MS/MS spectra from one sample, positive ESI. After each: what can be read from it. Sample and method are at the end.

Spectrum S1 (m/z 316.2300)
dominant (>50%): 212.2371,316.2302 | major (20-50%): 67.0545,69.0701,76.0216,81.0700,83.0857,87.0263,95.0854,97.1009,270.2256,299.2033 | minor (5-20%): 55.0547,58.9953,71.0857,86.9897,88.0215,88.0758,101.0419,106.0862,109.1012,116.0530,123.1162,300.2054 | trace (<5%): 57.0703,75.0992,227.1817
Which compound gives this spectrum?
Ion C17H34NO2S+, likely [M+H]+ of C17H33NO2S; structure open. Class: Carboxylic acids and derivatives. It comes off at 6.3 min.
Possible structures for C17H33NO2S [M+H]+ (probability): 0.42 2-tridecyl-1,3-thiazolidine-4-carboxylic acid, CCCCCCCCCCCCCC1NC(C(=O)O)CS1; 0.58 none of these
Fragment ions: 55.0547 = C4H7+; 57.0703 = C4H9+; 58.9953 = C2H3S+; 67.0545 = C5H7+; 69.0701 = C5H9+; 71.0857 = C5H11+; 76.0216 = C2H6NS+; 81.0700 = C6H9+; 83.0857 = C6H11+; 86.9897 = C3H3OS+; 87.0263 = C4H7S+; 88.0215 = C3H6NS+; 88.0758 = C4H10NO+; 95.0854 = C7H11+; 97.1009 = C7H13+; 101.0419 = C5H9S+; 106.0862 = C4H12NO2+; 109.1012 = C8H13+; 116.0530 = C5H10NS+; 123.1162 = C9H15+ (C8H19NO2S lost); 212.2371 = C14H30N+ (C3H4O2S lost); 227.1817 = C14H27S+ (C3H7NO2 lost); 270.2256 = C16H32NS+ (CH2O2 lost); 299.2033 = C17H31O2S+ (NH3 lost); 316.2302 = C17H34NO2S+ (precursor)

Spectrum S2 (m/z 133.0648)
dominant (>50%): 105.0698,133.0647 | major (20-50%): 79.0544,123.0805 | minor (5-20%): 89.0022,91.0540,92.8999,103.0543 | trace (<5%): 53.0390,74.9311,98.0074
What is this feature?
Composition C9H9O+; not identified further. Class: Benzene and substituted derivatives. It comes off at 6.3 min.
Fragment ions: 53.0390 = C4H5+ (C5H4O lost); 79.0544 = C6H7+ (C3H2O lost); 91.0540 = C7H7+ (C2H2O lost); 103.0543 = C8H7+ (CH2O lost); 105.0698 = C8H9+ (CO lost); 133.0647 = C9H9O+ (precursor)

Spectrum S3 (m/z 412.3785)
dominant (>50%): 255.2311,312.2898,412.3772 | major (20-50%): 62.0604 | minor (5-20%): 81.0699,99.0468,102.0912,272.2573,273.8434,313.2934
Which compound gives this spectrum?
Ion C25H50NO3+, likely [M+H]+ of C25H49NO3; structure open. Class: Fatty Acyls. It comes off at 6.4 min.
Possible structures for C25H49NO3 [M+H]+ (probability): 0.18 CCCCCCCCCCCCCC(=O)OCCN1C(C)(C)CC(O)CC1(C)C (in silico); 0.82 none of these
Fragment ions: 62.0604 = C2H8NO+; 81.0699 = C6H9+; 102.0912 = C5H12NO+; 255.2311 = C16H31O2+ (C9H19NO lost); 312.2898 = C19H38NO2+ (C6H12O lost); 412.3772 = C25H50NO3+ (precursor)

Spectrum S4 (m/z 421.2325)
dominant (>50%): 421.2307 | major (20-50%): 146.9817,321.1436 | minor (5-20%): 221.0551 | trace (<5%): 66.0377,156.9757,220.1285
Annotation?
Ion C18H39NaO7P+, likely [M+Na]+ of C18H39O7P; structure open. It comes off at 6.5 min.
Possible structures for C18H39O7P [M+Na]+ (probability): 0.17 Tri(butoxyethyl)phosphate, CCCCOCCOP(=O)(OCCOCCCC)OCCOCCCC; 0.83 none of these
Fragment ions: 146.9817 = C2H5NaO4P+; 221.0551 = C6H15NaO5P+; 321.1436 = C12H27NaO6P+ (C6H12O lost); 421.2307 = C18H39NaO7P+ (precursor)

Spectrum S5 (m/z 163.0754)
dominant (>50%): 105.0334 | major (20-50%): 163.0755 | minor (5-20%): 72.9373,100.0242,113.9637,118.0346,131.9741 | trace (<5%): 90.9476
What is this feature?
Composition C10H11O2+; not identified further. It comes off at 6.5 min.
Possible structures (probability): 0.30 Benzoylacetone, CC(=O)CC(=O)c1ccccc1 as [M+H]+; 0.06 Allyl benzoate, C=CCOC(=O)c1ccccc1 as [M+H]+; 0.05 2-hydroxypropyl benzoate, CC(O)COC(=O)c1ccccc1 as [M+H-H2O]+; 0.03 3-hydroxypropyl benzoate, O=C(OCCCO)c1ccccc1 as [M+H-H2O]+; 0.56 none of these
Fragment ions: 105.0334 = C7H5O+ (C3H6O lost); 163.0755 = C10H11O2+ (precursor)

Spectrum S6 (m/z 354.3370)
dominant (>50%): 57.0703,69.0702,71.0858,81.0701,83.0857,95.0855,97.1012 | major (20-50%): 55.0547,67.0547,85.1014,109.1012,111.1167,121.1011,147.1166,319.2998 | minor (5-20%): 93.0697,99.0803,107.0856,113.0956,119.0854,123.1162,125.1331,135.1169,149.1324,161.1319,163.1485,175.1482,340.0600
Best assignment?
Composition C22H44NO2+; not identified further. It comes off at 6.6 min.
Fragment ions: 55.0547 = C4H7+; 57.0703 = C4H9+; 67.0547 = C5H7+; 69.0702 = C5H9+; 71.0858 = C5H11+; 81.0701 = C6H9+; 83.0857 = C6H11+; 85.1014 = C6H13+; 93.0697 = C7H9+; 95.0855 = C7H11+; 97.1012 = C7H13+; 99.0803 = C6H11O+; 107.0856 = C8H11+; 109.1012 = C8H13+; 111.1167 = C8H15+; 113.0956 = C7H13O+; 119.0854 = C9H11+; 121.1011 = C9H13+; 123.1162 = C9H15+; 125.1331 = C9H17+; 135.1169 = C10H15+; 147.1166 = C11H15+; 149.1324 = C11H17+; 161.1319 = C12H17+ (C10H27NO2 lost); 163.1485 = C12H19+ (C10H25NO2 lost); 175.1482 = C13H19+ (C9H25NO2 lost); 319.2998 = C22H39O+ (H2O + NH3 lost)

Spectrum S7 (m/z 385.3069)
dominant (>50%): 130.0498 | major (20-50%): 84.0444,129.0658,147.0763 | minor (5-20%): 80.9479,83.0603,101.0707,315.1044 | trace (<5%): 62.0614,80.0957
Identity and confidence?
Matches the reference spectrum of Gln-C16:0. Formula C21H40N2O4, ion [M+H]+, structure CCCCCCCCCCCCCCCC(=O)NC(CCC(N)=O)C(=O)O. The spectrum does not place double bonds or branches. It comes off at 6.6 min.
Fragment ions: 83.0603 = C4H7N2+; 84.0444 = C4H6NO+; 101.0707 = C4H9N2O+; 129.0658 = C5H9N2O2+; 130.0498 = C5H8NO3+; 147.0763 = C5H11N2O3+

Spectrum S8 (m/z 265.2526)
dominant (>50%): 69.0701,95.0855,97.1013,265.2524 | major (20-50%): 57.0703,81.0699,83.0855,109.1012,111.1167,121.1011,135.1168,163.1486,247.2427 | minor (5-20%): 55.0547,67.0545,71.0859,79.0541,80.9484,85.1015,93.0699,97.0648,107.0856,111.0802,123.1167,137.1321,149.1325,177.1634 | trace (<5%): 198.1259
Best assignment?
[M+H-H2O]+ of FA 18:1, C18H34O2; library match, given at the level the spectrum supports. It comes off at 6.9 min.
Fragment ions: 55.0547 = C4H7+; 57.0703 = C4H9+; 67.0545 = C5H7+ (C13H26O lost); 69.0701 = C5H9+ (C13H24O lost); 71.0859 = C5H11+ (C13H22O lost); 79.0541 = C6H7+ (C12H26O lost); 81.0699 = C6H9+ (C12H24O lost); 83.0855 = C6H11+ (C12H22O lost); 85.1015 = C6H13+ (C12H20O lost); 93.0699 = C7H9+ (C11H24O lost); 95.0855 = C7H11+ (C11H22O lost); 97.0648 = C6H9O+ (C12H24 lost); 97.1013 = C7H13+ (C11H20O lost); 107.0856 = C8H11+ (C10H22O lost); 109.1012 = C8H13+ (C10H20O lost); 111.0802 = C7H11O+ (C11H22 lost); 111.1167 = C8H15+ (C10H18O lost); 121.1011 = C9H13+ (C9H20O lost); 123.1167 = C9H15+ (C9H18O lost); 135.1168 = C10H15+ (C8H18O lost); 137.1321 = C10H17+ (C8H16O lost); 149.1325 = C11H17+ (C7H16O lost); 163.1486 = C12H19+ (C6H14O lost); 177.1634 = C13H21+ (C5H12O lost); 247.2427 = C18H31+ (H2O lost); 265.2524 = C18H33O+ (precursor)

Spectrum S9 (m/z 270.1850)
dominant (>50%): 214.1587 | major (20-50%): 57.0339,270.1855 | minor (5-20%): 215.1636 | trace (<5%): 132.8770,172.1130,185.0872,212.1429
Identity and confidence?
Ion C18H24NO+, likely [M+H]+ of C18H23NO; structure open. It comes off at 6.9 min.
Fragment ions: 57.0339 = C3H5O+; 212.1429 = C15H18N+ (C3H6O lost); 214.1587 = C15H20N+ (C3H4O lost); 270.1855 = C18H24NO+ (precursor)

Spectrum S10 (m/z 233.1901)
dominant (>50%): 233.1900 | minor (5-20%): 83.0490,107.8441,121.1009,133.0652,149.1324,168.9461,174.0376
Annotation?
Composition C16H25O+; not identified further. It comes off at 6.9 min.
Fragment ions: 83.0490 = C5H7O+ (C11H18 lost); 121.1009 = C9H13+ (C7H12O lost); 133.0652 = C9H9O+ (C7H16 lost); 149.1324 = C11H17+ (C5H8O lost); 233.1900 = C16H25O+ (precursor)

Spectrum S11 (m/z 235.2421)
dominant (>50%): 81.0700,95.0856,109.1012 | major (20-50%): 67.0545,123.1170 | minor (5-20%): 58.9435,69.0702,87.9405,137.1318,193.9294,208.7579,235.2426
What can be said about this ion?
Composition C17H31+; not identified further. It comes off at 7.0 min.
Possible structures (probability): 0.14 heptadeca-8,10-dien-7-ol, CCCCCCC=CC=CC(O)CCCCCC as [M+H-H2O]+; 0.14 heptadeca-9,11-dien-8-ol, CCCCCC=CC=CC(O)CCCCCCC as [M+H-H2O]+; 0.13 heptadeca-7,9-dien-6-ol, CCCCCCCC=CC=CC(O)CCCCC as [M+H-H2O]+; 0.08 3Z,6Z,9Z-Heptadecatriene, CCC=CCC=CCC=CCCCCCCC as [M+H]+; 0.51 none of these
Fragment ions: 67.0545 = C5H7+ (C12H24 lost); 69.0702 = C5H9+ (C12H22 lost); 81.0700 = C6H9+ (C11H22 lost); 95.0856 = C7H11+ (C10H20 lost); 109.1012 = C8H13+ (C9H18 lost); 123.1170 = C9H15+ (C8H16 lost); 137.1318 = C10H17+ (C7H14 lost); 235.2426 = C17H31+ (precursor)

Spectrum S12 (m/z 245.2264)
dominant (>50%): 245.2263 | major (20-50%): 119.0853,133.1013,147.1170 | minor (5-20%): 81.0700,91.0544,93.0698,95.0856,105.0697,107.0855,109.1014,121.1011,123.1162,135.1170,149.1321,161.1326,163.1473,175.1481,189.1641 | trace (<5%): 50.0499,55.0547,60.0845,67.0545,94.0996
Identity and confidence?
Composition C18H29+; not identified further. It comes off at 7.3 min.
Fragment ions: 55.0547 = C4H7+ (C14H22 lost); 67.0545 = C5H7+ (C13H22 lost); 81.0700 = C6H9+ (C12H20 lost); 91.0544 = C7H7+ (C11H22 lost); 93.0698 = C7H9+ (C11H20 lost); 95.0856 = C7H11+ (C11H18 lost); 105.0697 = C8H9+ (C10H20 lost); 107.0855 = C8H11+ (C10H18 lost); 109.1014 = C8H13+ (C10H16 lost); 119.0853 = C9H11+ (C9H18 lost); 121.1011 = C9H13+ (C9H16 lost); 123.1162 = C9H15+ (C9H14 lost); 133.1013 = C10H13+ (C8H16 lost); 135.1170 = C10H15+ (C8H14 lost); 147.1170 = C11H15+ (C7H14 lost); 149.1321 = C11H17+ (C7H12 lost); 161.1326 = C12H17+ (C6H12 lost); 163.1473 = C12H19+ (C6H10 lost); 175.1481 = C13H19+ (C5H10 lost); 189.1641 = C14H21+ (C4H8 lost); 245.2263 = C18H29+ (precursor)

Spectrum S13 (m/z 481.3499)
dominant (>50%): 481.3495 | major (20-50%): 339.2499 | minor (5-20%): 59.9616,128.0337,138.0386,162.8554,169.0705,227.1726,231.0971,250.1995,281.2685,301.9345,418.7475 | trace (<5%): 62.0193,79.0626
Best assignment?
Not annotated. It comes off at 7.5 min.

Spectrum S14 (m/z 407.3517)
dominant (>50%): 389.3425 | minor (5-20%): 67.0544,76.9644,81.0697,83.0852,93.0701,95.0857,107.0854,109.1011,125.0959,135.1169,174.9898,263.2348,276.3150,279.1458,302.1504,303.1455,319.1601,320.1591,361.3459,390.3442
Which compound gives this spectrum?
Ion C26H47O3+, likely [M+H]+ of C26H46O3; structure open. It comes off at 7.5 min.
Possible structures for C26H46O3 [M+H]+ (probability): 0.27 15-(3,4-dimethyl-5-pentylfuran-2-yl)-pentadecanoic acid, CCCCCc1oc(CCCCCCCCCCCCCCC(=O)O)c(C)c1C; 0.10 13-(5-nonylfuran-2-yl)tridecanoic acid, CCCCCCCCCc1ccc(CCCCCCCCCCCCC(=O)O)o1; 0.06 15-(5-hexyl-4-methylfuran-2-yl)pentadecanoic acid, CCCCCCc1oc(CCCCCCCCCCCCCCC(=O)O)cc1C; 0.03 CCCCCCCc1oc(CCCCCCCCCCCCC(=O)O)c(C)c1C (in silico); 0.54 none of these
Fragment ions: 67.0544 = C5H7+; 81.0697 = C6H9+; 83.0852 = C6H11+; 93.0701 = C7H9+; 95.0857 = C7H11+; 107.0854 = C8H11+; 109.1011 = C8H13+; 125.0959 = C8H13O+; 135.1169 = C10H15+; 361.3459 = C25H45O+ (CH2O2 lost); 389.3425 = C26H45O2+ (H2O lost)

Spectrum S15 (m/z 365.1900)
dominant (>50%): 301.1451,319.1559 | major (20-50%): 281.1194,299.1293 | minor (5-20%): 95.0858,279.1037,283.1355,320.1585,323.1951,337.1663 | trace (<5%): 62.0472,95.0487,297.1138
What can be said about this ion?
No confident match or formula. It comes off at 7.5 min.

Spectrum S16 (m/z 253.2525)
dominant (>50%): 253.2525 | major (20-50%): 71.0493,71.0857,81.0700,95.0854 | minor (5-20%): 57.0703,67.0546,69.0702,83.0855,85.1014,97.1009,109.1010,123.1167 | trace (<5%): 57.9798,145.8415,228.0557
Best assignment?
Composition C17H33O+; not identified further. It comes off at 7.6 min.
Fragment ions: 57.0703 = C4H9+ (C13H24O lost); 67.0546 = C5H7+ (C12H26O lost); 69.0702 = C5H9+ (C12H24O lost); 71.0493 = C4H7O+ (C13H26 lost); 71.0857 = C5H11+ (C12H22O lost); 81.0700 = C6H9+ (C11H24O lost); 83.0855 = C6H11+ (C11H22O lost); 85.1014 = C6H13+ (C11H20O lost); 95.0854 = C7H11+ (C10H22O lost); 97.1009 = C7H13+ (C10H20O lost); 109.1010 = C8H13+ (C9H20O lost); 123.1167 = C9H15+ (C8H18O lost); 253.2525 = C17H33O+ (precursor)

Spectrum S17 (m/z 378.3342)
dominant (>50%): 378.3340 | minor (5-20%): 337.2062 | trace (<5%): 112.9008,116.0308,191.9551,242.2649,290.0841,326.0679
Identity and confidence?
No annotation. It comes off at 7.6 min.

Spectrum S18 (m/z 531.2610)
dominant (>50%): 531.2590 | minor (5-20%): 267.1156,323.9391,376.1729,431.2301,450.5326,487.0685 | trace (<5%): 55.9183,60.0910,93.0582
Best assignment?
No confident match or formula. It comes off at 7.7 min.

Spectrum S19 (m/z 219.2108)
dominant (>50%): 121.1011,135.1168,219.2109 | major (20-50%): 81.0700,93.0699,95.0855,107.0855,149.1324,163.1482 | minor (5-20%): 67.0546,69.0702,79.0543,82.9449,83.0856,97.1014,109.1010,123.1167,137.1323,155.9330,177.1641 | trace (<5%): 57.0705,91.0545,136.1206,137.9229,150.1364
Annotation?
Composition C16H27+; not identified further. It comes off at 7.7 min.
Fragment ions: 57.0705 = C4H9+ (C12H18 lost); 67.0546 = C5H7+ (C11H20 lost); 69.0702 = C5H9+ (C11H18 lost); 79.0543 = C6H7+ (C10H20 lost); 81.0700 = C6H9+ (C10H18 lost); 83.0856 = C6H11+ (C10H16 lost); 93.0699 = C7H9+ (C9H18 lost); 95.0855 = C7H11+ (C9H16 lost); 97.1014 = C7H13+ (C9H14 lost); 107.0855 = C8H11+ (C8H16 lost); 109.1010 = C8H13+ (C8H14 lost); 121.1011 = C9H13+ (C7H14 lost); 123.1167 = C9H15+ (C7H12 lost); 135.1168 = C10H15+ (C6H12 lost); 137.1323 = C10H17+ (C6H10 lost); 149.1324 = C11H17+ (C5H10 lost); 163.1482 = C12H19+ (C4H8 lost); 177.1641 = C13H21+ (C3H6 lost); 219.2109 = C16H27+ (precursor)

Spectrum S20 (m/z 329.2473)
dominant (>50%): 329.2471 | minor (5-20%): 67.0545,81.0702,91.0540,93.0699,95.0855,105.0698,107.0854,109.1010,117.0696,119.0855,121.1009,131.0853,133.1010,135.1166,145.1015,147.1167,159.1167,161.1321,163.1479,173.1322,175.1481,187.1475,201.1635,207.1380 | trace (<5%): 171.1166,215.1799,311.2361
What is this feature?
Composition C22H33O2+; not identified further. Class: Fatty Acyls. It comes off at 7.7 min.
Fragment ions: 67.0545 = C5H7+; 81.0702 = C6H9+; 91.0540 = C7H7+; 93.0699 = C7H9+; 95.0855 = C7H11+; 105.0698 = C8H9+; 107.0854 = C8H11+; 109.1010 = C8H13+; 117.0696 = C9H9+; 119.0855 = C9H11+; 121.1009 = C9H13+; 131.0853 = C10H11+ (C12H22O2 lost); 133.1010 = C10H13+ (C12H20O2 lost); 135.1166 = C10H15+ (C12H18O2 lost); 145.1015 = C11H13+ (C11H20O2 lost); 147.1167 = C11H15+ (C11H18O2 lost); 159.1167 = C12H15+ (C10H18O2 lost); 161.1321 = C12H17+ (C10H16O2 lost); 163.1479 = C12H19+ (C10H14O2 lost); 171.1166 = C13H15+ (C9H18O2 lost); 173.1322 = C13H17+ (C9H16O2 lost); 175.1481 = C13H19+ (C9H14O2 lost); 187.1475 = C14H19+ (C8H14O2 lost); 201.1635 = C15H21+ (C7H12O2 lost); 207.1380 = C13H19O2+ (C9H14 lost); 215.1799 = C16H23+ (C6H10O2 lost); 311.2361 = C22H31O+ (H2O lost); 329.2471 = C22H33O2+ (precursor)

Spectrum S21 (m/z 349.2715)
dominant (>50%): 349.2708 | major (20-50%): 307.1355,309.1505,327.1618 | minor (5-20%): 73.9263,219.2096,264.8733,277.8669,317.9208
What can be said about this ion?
Not annotated. It comes off at 7.8 min.

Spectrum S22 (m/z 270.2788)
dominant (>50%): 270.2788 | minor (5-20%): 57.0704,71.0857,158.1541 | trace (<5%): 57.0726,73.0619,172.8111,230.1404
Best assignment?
Ion C17H36NO+, likely [M+H]+ of C17H35NO; structure open. It comes off at 7.9 min.
Possible structures for C17H35NO [M+H]+ (probability): 0.28 N,N-bis(2-ethylhexyl)formamide, CCCCC(CC)CN(C=O)CC(CC)CCCC; 0.06 N,N-dioctylformamide, CCCCCCCCN(C=O)CCCCCCCC; 0.04 N-octylnonanamide, CCCCCCCCNC(=O)CCCCCCCC; 0.62 none of these
Fragment ions: 57.0704 = C4H9+; 71.0857 = C5H11+ (C12H25NO lost); 158.1541 = C9H20NO+ (C8H16 lost); 270.2788 = C17H36NO+ (precursor)

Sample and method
Species: Homo sapiens
Mass spectrometer: Q Exactive
Preparation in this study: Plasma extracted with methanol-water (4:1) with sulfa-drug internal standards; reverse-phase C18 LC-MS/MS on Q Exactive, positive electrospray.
Sampling clock time: 17:20
Time: Visit1
Clinical group: sleep deprivation
Extract: methanol-water (4:1)
Material: blood plasma
Method: C18 positive mode Q Exactive
Project: ONR Primary - Human-Plasma
